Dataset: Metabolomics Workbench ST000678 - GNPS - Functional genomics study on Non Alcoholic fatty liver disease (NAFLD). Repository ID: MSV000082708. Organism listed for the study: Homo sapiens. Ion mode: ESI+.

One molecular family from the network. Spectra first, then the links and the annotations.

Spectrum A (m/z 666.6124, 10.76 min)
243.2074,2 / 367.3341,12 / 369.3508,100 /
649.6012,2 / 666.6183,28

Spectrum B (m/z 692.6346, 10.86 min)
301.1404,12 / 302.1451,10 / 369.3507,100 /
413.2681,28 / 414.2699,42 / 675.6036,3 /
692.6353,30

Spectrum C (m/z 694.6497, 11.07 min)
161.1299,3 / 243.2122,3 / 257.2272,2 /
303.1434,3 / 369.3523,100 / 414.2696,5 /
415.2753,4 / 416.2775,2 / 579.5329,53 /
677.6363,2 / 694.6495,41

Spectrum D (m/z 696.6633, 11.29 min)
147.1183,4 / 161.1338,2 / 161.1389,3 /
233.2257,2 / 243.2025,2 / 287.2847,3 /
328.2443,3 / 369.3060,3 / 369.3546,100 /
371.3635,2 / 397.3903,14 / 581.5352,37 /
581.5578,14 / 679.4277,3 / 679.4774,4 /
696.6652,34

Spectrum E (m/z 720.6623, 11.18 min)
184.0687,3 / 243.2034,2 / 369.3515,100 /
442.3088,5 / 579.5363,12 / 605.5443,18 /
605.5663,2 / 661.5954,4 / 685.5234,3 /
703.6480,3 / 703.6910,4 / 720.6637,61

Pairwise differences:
A to D: +30.0510, +C2H6
A to E: +54.0499, +C4H6
C to E: +26.0126, +C2H2
B to C: +2.0151, +H2

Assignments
A: C45H76O2, [M+NH4]+: CE 18:2 or an isomer (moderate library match).
D: cholesteryl ester; CE 20:1; C47H82O2; [M+NH4]+.
E: Fragments are those of a cholesteryl ester. Mass fits CE 22:3, C49H82O2, as [M+NH4]+. Double-bond position and branching are not determined.
C: Formula only (level 4): ion C47H84NO2+; adduct uncertain.
B: Fragments are those of a cholesteryl ester. Mass fits CE 20:3, C47H78O2, as [M+NH4]+.
